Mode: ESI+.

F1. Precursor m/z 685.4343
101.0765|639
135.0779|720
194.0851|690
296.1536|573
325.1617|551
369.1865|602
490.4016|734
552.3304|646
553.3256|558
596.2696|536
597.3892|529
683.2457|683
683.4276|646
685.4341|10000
No annotation. It comes off at 11.9 min.

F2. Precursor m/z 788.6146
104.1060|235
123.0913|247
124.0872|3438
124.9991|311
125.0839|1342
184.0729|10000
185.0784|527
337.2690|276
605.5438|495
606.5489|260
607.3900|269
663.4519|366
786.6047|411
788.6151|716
[M+H]+ of PC 36:1, C44H86NO8P (rule-based lipid annotation). It comes off at 13.0 min.

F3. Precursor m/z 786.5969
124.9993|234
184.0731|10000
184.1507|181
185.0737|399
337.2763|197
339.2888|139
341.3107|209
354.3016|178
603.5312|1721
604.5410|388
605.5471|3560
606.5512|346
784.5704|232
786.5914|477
Fragments are those of a phosphatidylcholine. Mass fits PC 36:2, C44H84NO8P, as [M+H]+. Sum composition; the individual chains are not resolved. It comes off at 13.3 min.

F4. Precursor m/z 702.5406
179.1753|1202
184.0736|10000
185.0801|1153 [C9H13O4+]
268.2841|826
285.0155|924
337.2778|1104 [C24H35N+•]
337.3349|965
338.2690|956 [C20H36NO3+]
339.2861|3401
357.0655|834
364.2645|1423 [C25H34NO+]
438.2974|908 [C21H45NO6P+]
561.5184|1038
700.5222|1243
Best ion formula, uncertain: C39H77NO7P+. Class: Glycerophospholipids. (p = 0.82). It comes off at 12.7 min.

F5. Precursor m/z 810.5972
146.9821|1354 [C2H5NaO4P+]
184.0733|10000
207.9995|2333
341.3031|282
603.5452|269
605.5507|745
606.5460|268
625.5140|439
627.5350|966
628.5374|355
751.5204|878
752.5267|378
808.5807|627
810.5934|1602 [precursor]
Composition C44H86NNaO8P+; not identified further. Class: Glycerophospholipids. (p = 0.95). It comes off at 13.2 min.

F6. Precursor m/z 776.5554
95.0890|771
164.0071|1121
175.1485|1024 [C13H19+]
184.0733|10000
385.2662|1030
389.3047|1224 [C25H41O3+]
575.4969|647
597.5016|1229
721.4683|836
721.4990|889
733.5069|1035 [C42H72NO7P+•]
773.5317|1401
774.5321|1827
776.5527|997 [precursor]
Best ion formula, uncertain: C45H79NO7P+. Class: Glycerophospholipids. (p = 0.75). It comes off at 12.8 min.

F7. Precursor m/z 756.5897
184.0736|10000
335.3199|974
337.2749|1225 [C21H37O3+]
338.2835|1514
339.2916|2468 [C24H37N+•]
340.2941|2268
361.2698|2123
363.2868|3435
364.2934|1181
389.3043|1237 [C25H41O3+]
390.3080|1112
416.2898|1149
613.5543|3052 [C41H73O3+]
615.5769|1231
Level 4: C43H83NO7P+. It comes off at 11.7 min.

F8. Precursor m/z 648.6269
236.2371|553 [C16H30N+]
252.2652|920
253.2687|664
264.2684|10000 [C18H34N+]
265.2664|1417
282.2775|2496
283.2881|864
283.3208|872
319.1819|588
341.2467|581
449.2290|677
614.6223|1044
631.6057|567 [C42H79O3+ (NH3 lost)]
632.6301|1868
Fragments are those of a ceramide. Mass fits Cer 18:1;O2/24:1, C42H81NO3, as [M+H]+. Double-bond positions are not determined. It comes off at 12.6 min.

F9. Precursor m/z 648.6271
138.0677|695
211.2016|707
252.2712|1114
264.2681|10000 [C18H34N+]
265.2735|1299
282.2805|1718 [C18H36NO+]
282.3199|591
309.1192|720
323.0662|585
368.2928|689
370.2745|603
615.6131|505
630.6791|732
631.6394|511
Fragments are those of a ceramide. Mass fits Cer 18:1;O2/24:1, C42H81NO3, as [M+H]+. Double-bond positions are not determined. It comes off at 12.6 min.

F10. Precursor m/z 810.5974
146.9800|3301
164.9937|912
184.0731|10000
207.9948|1874
264.2647|973
603.5314|1150 [C37H72NaO4+]
605.5482|1509
625.5038|1227
627.5364|1509 [C41H71O4+]
628.5276|940 [C38H71NNaO4+]
751.5323|2018
752.5273|1741
808.5929|995
810.5988|3848
Composition C44H86NNaO8P+; not identified further. Class: Glycerophospholipids. Another ion of the same compound would help confirm this. (p = 0.97). It comes off at 13.0 min.

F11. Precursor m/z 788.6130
124.0883|1057
125.0019|137
125.0835|192
146.9823|304
184.0733|10000
185.0773|773
603.5277|350
604.5350|141
605.5516|1177 [C39H73O4+]
606.5436|345
733.5166|219
786.6043|336
788.6129|776 [precursor]
Ion C44H87NO8P+, likely [M+H]+ of C44H86NO8P; structure open. Class: Glycerophospholipids. (p = 0.96). It comes off at 13.1 min.

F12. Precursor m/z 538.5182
96.0806|288
110.0983|331
221.1554|322
221.2285|359
237.1025|331
252.2714|517
253.2766|501
264.2678|10000 [C18H34N+]
265.2711|1653
282.2769|2859
282.8969|306
283.2772|430
299.2996|334
353.2007|303
ceramide; Cer 18:1;O2/16:0; C34H67NO3; [M+H]+. Double-bond positions are not determined. It comes off at 12.5 min.

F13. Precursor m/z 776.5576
164.0066|945
184.0721|10000
337.2739|950 [C21H37O3+]
356.0796|639
385.2766|778
392.2883|701
508.2442|634 [C26H39NO7P+]
635.5403|1078 [C43H71O3+]
731.5039|1034 [C43H72O7P+ (C2H7N lost)]
732.5063|967
772.5205|1012
773.5445|534
774.5383|1951
774.6209|556
Best ion formula, uncertain: C45H79NO7P+. Class: Glycerophospholipids. (p = 0.75). It comes off at 12.0 min.

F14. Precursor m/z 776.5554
184.0743|10000
185.0755|1648
199.1706|690
385.2729|1421
386.2729|746
389.3047|1874 [C25H41O3+]
733.5192|1199 [C43H74O7P+ (C2H5N lost)]
734.5067|726
772.5253|1073
772.6058|645
773.6157|720
774.5358|1144
774.6374|650
776.5469|1738
Best ion formula, uncertain: C45H79NO7P+. Class: Glycerophospholipids. (p = 0.75). It comes off at 11.7 min.

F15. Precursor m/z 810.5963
146.9821|1924 [C2H5NaO4P+]
184.0728|10000
185.0735|611
207.9989|3069 [C3H8NNaO6P+]
337.2693|567
606.5540|517
625.5101|902
627.5294|1442
628.5374|662 [C35H76NNaO4P+]
749.5089|477
751.5203|2075
752.5315|707
808.5842|1287
810.5916|2654
Composition C44H86NNaO8P+; not identified further. Class: Glycerophospholipids. (p = 0.95). It comes off at 13.1 min.

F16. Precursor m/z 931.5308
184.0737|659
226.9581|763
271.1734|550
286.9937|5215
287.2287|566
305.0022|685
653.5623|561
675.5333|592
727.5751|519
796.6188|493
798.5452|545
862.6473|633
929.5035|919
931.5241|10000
No annotation. It comes off at 13.2 min.

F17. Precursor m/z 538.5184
236.2371|122
252.2679|915 [C17H34N+]
253.2723|138
264.2685|10000 [C18H34N+]
265.2717|1680
266.2734|190
282.2785|1714 [C18H36NO+]
283.2834|240
520.5101|131
Lipid: Cer 18:1;O2/16:0 (C34H67NO3, [M+H]+). Double-bond positions are not determined. It comes off at 12.6 min.

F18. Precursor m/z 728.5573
146.9819|1343
184.0727|5459
307.3044|1212
337.2730|10000 [C21H37O3+]
338.2758|2152
339.2876|4099 [C21H39O3+]
340.2908|862
392.2903|1459 [C24H40O4+•]
546.4540|743 [C34H60NO4+]
587.5380|1024 [C39H71O3+]
669.4466|1263
685.4338|7773
686.4363|3589
687.4388|727
Composition C41H79NO7P+; not identified further. Class: Glycerophospholipids. (p = 0.93). It comes off at 13.1 min.

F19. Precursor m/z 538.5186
236.2396|132
252.2675|1083 [C17H34N+]
253.2726|210
256.2636|197
264.2684|10000 [C18H34N+]
265.2725|1829
266.2749|157
282.2791|1460 [C18H36NO+]
283.2818|230
520.5092|107
[M+H]+ of Cer 18:1;O2/16:0, C34H67NO3 (rule-based lipid annotation). Double-bond positions are not determined. It comes off at 12.6 min.

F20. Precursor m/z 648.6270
124.0889|235
175.1505|256
235.2137|339
253.2703|345
264.1468|233
264.2687|10000 [C18H34N+]
265.2707|1616
282.2783|2314 [C18H36NO+]
291.1882|316
587.5275|235
587.5663|244
630.6133|976
632.6373|316
634.4366|247
[M+H]+ of Cer 18:1;O2/24:1, C42H81NO3 (rule-based lipid annotation). It comes off at 12.7 min.

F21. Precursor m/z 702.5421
95.0892|503
104.1093|334
121.1075|506
137.1331|303
184.0740|10000
211.0947|349
266.2846|521 [C18H36N+]
337.2725|2328 [C21H37O3+]
338.2745|873
339.2909|2101 [C21H39O3+]
340.2957|1261
359.0219|376
364.2714|1113
365.2599|388
Composition C39H77NO7P+; not identified further. Class: Glycerophospholipids. (p = 0.96). It comes off at 11.7 min.

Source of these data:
Organism or sample type: Homo sapiens
Acquired on: maXis
Run details: extract: ethyl acetate and methanol; material: sputum; method: Bruker maXis Impact II, C18 reversed-phase LC-MS/MS; clinical group: cystic fibrosis
Project: Longitudinal CF Sputum Samples
Repository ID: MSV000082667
